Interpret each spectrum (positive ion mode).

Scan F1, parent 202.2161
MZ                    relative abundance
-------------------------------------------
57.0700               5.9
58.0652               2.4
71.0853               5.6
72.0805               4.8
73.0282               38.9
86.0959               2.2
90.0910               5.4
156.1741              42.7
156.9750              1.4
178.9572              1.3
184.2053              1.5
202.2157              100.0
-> C12H28NO+; most likely C12H27NO as [M+H]+. No structure assigned. (p = 0.91). Elutes at 6.3 min.
Annotated peaks: 57.0700 C4H9+; 58.0652 C3H8N+; 71.0853 C5H11+; 72.0805 C4H10N+; 86.0959 C5H12N+; 90.0910 C4H12NO+; 156.1741 C10H22N+ (loss of C2H6O); 202.2157 C12H28NO+ precursor

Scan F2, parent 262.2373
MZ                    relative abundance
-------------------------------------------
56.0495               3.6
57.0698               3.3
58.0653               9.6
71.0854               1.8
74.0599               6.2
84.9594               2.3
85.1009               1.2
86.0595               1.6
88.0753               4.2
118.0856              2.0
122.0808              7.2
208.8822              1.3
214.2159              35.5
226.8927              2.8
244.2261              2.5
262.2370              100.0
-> Ion formula C14H32NO3+; adduct and structure open. (p = 0.98). Elutes at 7.6 min.
Annotated peaks: 56.0495 C3H6N+; 57.0698 C4H9+; 58.0653 C3H8N+; 71.0854 C5H11+; 74.0599 C3H8NO+; 86.0595 C4H8NO+; 88.0753 C4H10NO+; 118.0856 C5H12NO2+; 122.0808 C4H12NO3+; 214.2159 C13H28NO+ (loss of CH4O2); 244.2261 C14H30NO2+ (loss of H2O); 262.2370 C14H32NO3+ precursor

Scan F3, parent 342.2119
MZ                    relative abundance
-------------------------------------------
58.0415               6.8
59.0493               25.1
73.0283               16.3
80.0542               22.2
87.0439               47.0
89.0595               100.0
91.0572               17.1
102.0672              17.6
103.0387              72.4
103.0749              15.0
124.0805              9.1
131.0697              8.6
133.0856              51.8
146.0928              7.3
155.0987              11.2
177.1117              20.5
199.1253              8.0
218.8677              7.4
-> C14H32NO8+; most likely C14H28O8 as [M+NH4]+. No structure assigned. (p = 0.96). Elutes at 4.8 min.
Annotated peaks: 59.0493 C3H7O+; 73.0283 C3H5O2+; 87.0439 C4H7O2+; 89.0595 C4H9O2+; 103.0387 C4H7O3+; 103.0749 C5H11O2+; 131.0697 C6H11O3+; 133.0856 C6H13O3+; 177.1117 C8H17O4+

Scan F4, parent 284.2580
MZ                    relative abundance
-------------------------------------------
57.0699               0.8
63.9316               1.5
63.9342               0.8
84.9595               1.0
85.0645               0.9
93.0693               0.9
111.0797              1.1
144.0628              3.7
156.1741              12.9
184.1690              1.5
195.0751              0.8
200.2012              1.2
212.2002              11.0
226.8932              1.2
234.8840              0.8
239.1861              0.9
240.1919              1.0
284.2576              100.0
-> Ion formula C17H34NO2+; adduct and structure open. (p = 0.99). Elutes at 7.4 min.
Annotated peaks: 57.0699 C4H9+; 85.0645 C5H9O+; 93.0693 C7H9+; 111.0797 C7H11O+; 156.1741 C10H22N+; 184.1690 C11H22NO+; 200.2012 C12H26NO+ (loss of C5H8O); 212.2002 C13H26NO+ (loss of C4H8O); 284.2576 C17H34NO2+ precursor

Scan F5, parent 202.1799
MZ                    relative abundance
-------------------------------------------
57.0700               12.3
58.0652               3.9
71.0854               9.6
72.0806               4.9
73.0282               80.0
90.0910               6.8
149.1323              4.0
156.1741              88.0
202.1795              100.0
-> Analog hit: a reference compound | CCCCCCCCNC(C)(C)C(=O)O | [M+H]+ | delta -14.0157 | -CH2. Ion C11H24NO2+, neutral C11H23NO2. The link is tentative. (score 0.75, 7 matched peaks). Elutes at 6.2 min.
Annotated peaks: 57.0700 C4H9+; 58.0652 C3H8N+; 71.0854 C5H11+; 73.0282 C3H5O2+; 156.1741 C10H22N+ (loss of CH2O2); 202.1795 C11H24NO2+ precursor

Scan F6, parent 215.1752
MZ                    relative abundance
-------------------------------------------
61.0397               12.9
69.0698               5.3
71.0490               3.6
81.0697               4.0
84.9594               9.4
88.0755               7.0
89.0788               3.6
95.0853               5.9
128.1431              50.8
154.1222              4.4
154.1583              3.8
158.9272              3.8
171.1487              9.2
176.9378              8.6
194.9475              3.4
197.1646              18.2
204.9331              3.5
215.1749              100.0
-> C11H23N2O2+; most likely C11H22N2O2 as [M+H]+. No structure assigned. (p = 0.85). Elutes at 7.5 min.
Annotated peaks: 69.0698 C5H9+; 71.0490 C4H7O+; 81.0697 C6H9+; 88.0755 C4H10NO+; 95.0853 C7H11+; 128.1431 C8H18N+ (loss of C3H5NO2); 154.1222 C9H16NO+ (loss of C2H7NO); 154.1583 C10H20N+ (loss of CH3NO2); 171.1487 C9H19N2O+ (loss of C2H4O); 197.1646 C11H21N2O+ (loss of H2O); 215.1749 C11H23N2O2+ precursor

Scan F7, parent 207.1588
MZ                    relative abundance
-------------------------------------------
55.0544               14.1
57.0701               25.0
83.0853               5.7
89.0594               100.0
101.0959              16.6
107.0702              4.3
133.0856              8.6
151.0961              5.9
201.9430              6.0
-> Triethylene glycol monobutyl ether, CCCCOCCOCCOCCO; C10H22O4, [M+H]+. No standard was run. Class: Organooxygen compounds. (p = 0.91). Elutes at 5.5 min.
Possible structures for C10H22O4 [M+H]+ (probability): Triethylene glycol monobutyl ether, CCCCOCCOCCOCCO: 0.91; something else: 0.09
Annotated peaks: 55.0544 C4H7+; 57.0701 C4H9+ from *CCCC; 83.0853 C6H11+; 89.0594 C4H9O2+ from *CCOCCO; 101.0959 C6H13O+ from *CCOCCCC; 107.0702 C4H11O3+ from *OCCOCCO; 133.0856 C6H13O3+ from *CCOCCOCCO; 151.0961 C6H15O4+ from *OCCOCCOCCO

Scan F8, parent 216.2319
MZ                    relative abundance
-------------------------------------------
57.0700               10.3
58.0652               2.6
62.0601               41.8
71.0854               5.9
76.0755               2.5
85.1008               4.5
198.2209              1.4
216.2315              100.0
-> C13H30NO+; most likely C13H29NO as [M+H]+. No structure assigned. (p = 0.97). Elutes at 7.6 min.
Possible structures for C13H29NO [M+H]+ (probability): 2-(undecan-2-ylamino)ethanol, CCCCCCCCCC(C)NCCO: 0.28; something else: 0.72
Annotated peaks: 57.0700 C4H9+; 58.0652 C3H8N+; 62.0601 C2H8NO+; 71.0854 C5H11+; 76.0755 C3H10NO+; 85.1008 C6H13+; 216.2315 C13H30NO+ precursor

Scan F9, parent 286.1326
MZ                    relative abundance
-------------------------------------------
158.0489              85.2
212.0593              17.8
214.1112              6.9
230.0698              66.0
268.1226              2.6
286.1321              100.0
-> C11H20N5O2S+; most likely C11H19N5O2S as [M+H]+. No structure assigned. (p = 0.95). Elutes at 6.7 min.
Possible structures for C11H19N5O2S [M+H]+ (probability): CSc1nc(NCCC(=O)O)nc(NC(C)(C)C)n1 (in silico): 0.06; CNc1nc(NC(C)(C)C)nc(SCCC(=O)O)n1: 0.06; something else: 0.88
Annotated peaks: 212.0593 C7H10N5OS+ (loss of C4H10O); 214.1112 C8H16N5S+ (loss of C3H4O2); 230.0698 C7H12N5O2S+ (loss of C4H8); 286.1321 C11H20N5O2S+ precursor

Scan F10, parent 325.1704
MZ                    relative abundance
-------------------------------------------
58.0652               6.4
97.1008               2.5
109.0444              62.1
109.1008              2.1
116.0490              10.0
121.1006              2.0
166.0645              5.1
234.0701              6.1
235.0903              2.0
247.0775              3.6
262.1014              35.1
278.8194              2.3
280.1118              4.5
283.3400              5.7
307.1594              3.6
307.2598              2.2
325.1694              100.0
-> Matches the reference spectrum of Citalopram. Formula C20H21FN2O, ion [M+H]+, structure CN(C)CCCC1(c2ccc(F)cc2)OCc2cc(C#N)ccc21. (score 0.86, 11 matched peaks). Elutes at 6.7 min.
Annotated peaks: 58.0652 C3H8N+ dimethyliminium; 109.0444 C7H6F+ fluorobenzyl; 116.0490 C8H6N+; 166.0645 C12H8N+; 262.1014 C18H13FN+ (loss of C2H9NO); 280.1118 C18H15FNO+ (loss of C2H7N); 307.1594 C20H20FN2+ (loss of H2O); 325.1694 C20H22FN2O+ precursor

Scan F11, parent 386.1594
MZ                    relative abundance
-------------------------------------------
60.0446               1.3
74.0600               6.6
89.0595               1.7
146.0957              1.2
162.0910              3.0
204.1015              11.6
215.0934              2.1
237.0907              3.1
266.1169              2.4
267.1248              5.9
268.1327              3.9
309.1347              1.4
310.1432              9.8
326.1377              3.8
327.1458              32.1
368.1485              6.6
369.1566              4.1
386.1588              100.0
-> C21H24NO6+; most likely C21H23NO6 as [M+H]+. No structure assigned. (p = 0.86). Elutes at 5.2 min.
Annotated peaks: 60.0446 C2H6NO+; 74.0600 C3H8NO+; 162.0910 C10H12NO+; 204.1015 C12H14NO2+; 237.0907 C16H13O2+; 266.1169 C17H16NO2+; 267.1248 C17H17NO2+•; 268.1327 C17H18NO2+; 310.1432 C19H20NO3+ (loss of C2H4O3); 326.1377 C19H20NO4+ (loss of C2H4O2); 327.1458 C19H21NO4+•; 368.1485 C21H22NO5+ (loss of H2O); 369.1566 C21H23NO5+•; 386.1588 C21H24NO6+ precursor

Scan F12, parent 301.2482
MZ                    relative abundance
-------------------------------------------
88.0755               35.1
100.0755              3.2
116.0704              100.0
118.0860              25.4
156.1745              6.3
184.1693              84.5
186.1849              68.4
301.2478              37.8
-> Ion formula C16H33N2O3+; adduct and structure open. (p = 0.96). Elutes at 7.6 min.
Annotated peaks: 88.0755 C4H10NO+; 116.0704 C5H10NO2+; 118.0860 C5H12NO2+; 156.1745 C10H22N+; 184.1693 C11H22NO+; 186.1849 C11H24NO+; 301.2478 C16H33N2O3+ precursor

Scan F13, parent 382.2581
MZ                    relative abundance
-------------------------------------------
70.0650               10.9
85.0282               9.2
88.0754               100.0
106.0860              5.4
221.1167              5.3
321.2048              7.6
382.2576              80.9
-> C21H36NO5+; most likely C21H35NO5 as [M+H]+. No structure assigned. (p = 0.94). Elutes at 7.5 min.
Annotated peaks: 70.0650 C4H8N+; 85.0282 C4H5O2+; 88.0754 C4H10NO+; 106.0860 C4H12NO2+; 221.1167 C13H17O3+; 321.2048 C19H29O4+ (loss of C2H7NO); 382.2576 C21H36NO5+ precursor

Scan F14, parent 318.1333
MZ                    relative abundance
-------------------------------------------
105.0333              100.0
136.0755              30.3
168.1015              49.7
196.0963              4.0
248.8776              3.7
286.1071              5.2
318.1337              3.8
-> C17H20NO5+; most likely C17H19NO5 as [M+H]+. No structure assigned. (p = 0.98). Elutes at 7.6 min.
Possible structures for C17H19NO5 [M+H]+ (probability): COC(=O)C1C(OC(=O)c2ccccc2)CC2CCC1N2C=O: 0.25; something else: 0.75
Annotated peaks: 105.0333 C7H5O+; 136.0755 C8H10NO+; 168.1015 C9H14NO2+; 286.1071 C16H16NO4+ (loss of CH4O); 318.1337 C17H20NO5+ precursor

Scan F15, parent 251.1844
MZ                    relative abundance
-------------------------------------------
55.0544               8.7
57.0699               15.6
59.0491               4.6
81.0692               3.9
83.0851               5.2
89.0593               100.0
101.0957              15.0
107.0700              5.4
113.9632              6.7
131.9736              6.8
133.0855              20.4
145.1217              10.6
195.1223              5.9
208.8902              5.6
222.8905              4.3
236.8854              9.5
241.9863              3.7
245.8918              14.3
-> Formula C12H26O5, ion [M+H]+. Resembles Tetraethyleneglycol monobutyl ether (CCCCOCCOCCOCCOCCO) but not peak for peak; possibly an isomer. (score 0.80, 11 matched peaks). Elutes at 5.8 min.
Annotated peaks: 55.0544 C4H7+; 57.0699 C4H9+; 59.0491 C3H7O+; 83.0851 C6H11+; 89.0593 C4H9O2+; 101.0957 C6H13O+; 107.0700 C4H11O3+; 133.0855 C6H13O3+; 145.1217 C8H17O2+; 195.1223 C8H19O5+ (loss of C4H8)

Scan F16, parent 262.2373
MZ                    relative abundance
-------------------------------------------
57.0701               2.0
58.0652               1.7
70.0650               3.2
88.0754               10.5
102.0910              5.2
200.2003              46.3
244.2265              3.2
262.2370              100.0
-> Ion formula C14H32NO3+; adduct and structure open. Class: Organonitrogen compounds. (p = 1.00). Elutes at 5.9 min.
Annotated peaks: 57.0701 C4H9+; 70.0650 C4H8N+; 88.0754 C4H10NO+; 102.0910 C5H12NO+; 200.2003 C12H26NO+ (loss of C2H6O2); 244.2265 C14H30NO2+ (loss of H2O); 262.2370 C14H32NO3+ precursor

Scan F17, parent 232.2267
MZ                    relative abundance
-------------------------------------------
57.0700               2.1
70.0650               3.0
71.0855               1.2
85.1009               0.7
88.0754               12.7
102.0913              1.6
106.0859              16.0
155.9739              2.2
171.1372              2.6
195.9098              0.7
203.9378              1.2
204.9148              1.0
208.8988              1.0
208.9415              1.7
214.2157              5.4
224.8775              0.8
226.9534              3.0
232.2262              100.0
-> Ion formula C13H30NO2+; adduct and structure open. (p = 1.00). Elutes at 6.6 min.
Annotated peaks: 57.0700 C4H9+; 71.0855 C5H11+; 85.1009 C6H13+; 214.2157 C13H28NO+ (loss of H2O); 232.2262 C13H30NO2+ precursor

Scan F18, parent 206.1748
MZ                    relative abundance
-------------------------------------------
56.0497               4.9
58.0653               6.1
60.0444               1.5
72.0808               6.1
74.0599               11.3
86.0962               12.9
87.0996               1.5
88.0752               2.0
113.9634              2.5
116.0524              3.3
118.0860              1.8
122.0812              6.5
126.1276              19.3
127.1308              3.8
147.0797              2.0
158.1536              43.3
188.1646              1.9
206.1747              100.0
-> Ion formula C10H24NO3+; adduct and structure open. (p = 0.99). Elutes at 3.9 min.
Annotated peaks: 56.0497 C3H6N+; 58.0653 C3H8N+; 72.0808 C4H10N+; 74.0599 C3H8NO+; 86.0962 C5H12N+; 88.0752 C4H10NO+; 118.0860 C5H12NO2+ (loss of C5H12O); 122.0812 C4H12NO3+ (loss of C6H12); 126.1276 C8H16N+ (loss of C2H8O3); 158.1536 C9H20NO+ (loss of CH4O2); 188.1646 C10H22NO2+ (loss of H2O); 206.1747 C10H24NO3+ precursor

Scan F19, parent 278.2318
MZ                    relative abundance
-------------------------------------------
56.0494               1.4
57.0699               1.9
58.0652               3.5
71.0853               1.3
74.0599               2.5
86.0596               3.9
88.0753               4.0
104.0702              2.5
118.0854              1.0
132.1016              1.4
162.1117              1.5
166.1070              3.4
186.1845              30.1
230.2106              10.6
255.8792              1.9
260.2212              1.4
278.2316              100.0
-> C14H32NO4+; most likely C14H31NO4 as [M+H]+. No structure assigned. Class: Organonitrogen compounds. (p = 0.92). Elutes at 6.1 min.
Possible structures for C14H31NO4 [M+H]+ (probability): CCCCCCCC[N+]([O-])(CCO)CCOCCO (in silico): 0.18; 3-[2,3-dihydroxypropyl(octyl)amino]propane-1,2-diol, CCCCCCCCN(CC(O)CO)CC(O)CO: 0.04; something else: 0.78
Annotated peaks: 56.0494 C3H6N+; 57.0699 C4H9+; 58.0652 C3H8N+; 71.0853 C5H11+; 74.0599 C3H8NO+; 86.0596 C4H8NO+; 88.0753 C4H10NO+; 104.0702 C4H10NO2+; 132.1016 C6H14NO2+; 162.1117 C7H16NO3+; 166.1070 C6H16NO4+; 186.1845 C11H24NO+ (loss of C3H8O3); 230.2106 C13H28NO2+ (loss of CH4O2); 260.2212 C14H30NO3+ (loss of H2O); 278.2316 C14H32NO4+ precursor

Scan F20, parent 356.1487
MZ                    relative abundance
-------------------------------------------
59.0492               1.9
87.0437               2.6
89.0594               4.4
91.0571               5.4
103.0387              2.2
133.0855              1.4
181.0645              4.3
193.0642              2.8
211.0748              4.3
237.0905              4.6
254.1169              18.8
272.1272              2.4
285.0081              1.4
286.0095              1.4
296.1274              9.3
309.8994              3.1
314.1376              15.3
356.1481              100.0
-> C20H22NO5+; most likely C20H21NO5 as [M+H]+. No structure assigned. (p = 0.96). Elutes at 5.0 min.
Possible structures for C20H21NO5 [M+H]+ (probability): CC(=O)Oc1ccc2c3c1OC1C(OC(C)=O)C=CC4C(C2)NCCC341 (in silico): 0.12; CC(=O)OC1C=CC2C3Cc4ccc(O)c5c4C2(CCN3C(C)=O)C1O5: 0.06; CC(=O)Oc1ccc2c3c1OC1C(=O)CCC4C(C2)N(C(C)=O)CCC314: 0.04; something else: 0.78
Annotated peaks: 59.0492 C3H7O+; 87.0437 C4H7O2+; 103.0387 C4H7O3+; 181.0645 C13H9O+; 193.0642 C14H9O+; 211.0748 C14H11O2+; 237.0905 C16H13O2+; 254.1169 C16H16NO2+; 272.1272 C16H18NO3+ (loss of C4H4O2); 296.1274 C18H18NO3+ (loss of C2H4O2); 314.1376 C18H20NO4+ (loss of C2H2O); 356.1481 C20H22NO5+ precursor

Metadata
Run type: blank
Method: laboratory 16
Data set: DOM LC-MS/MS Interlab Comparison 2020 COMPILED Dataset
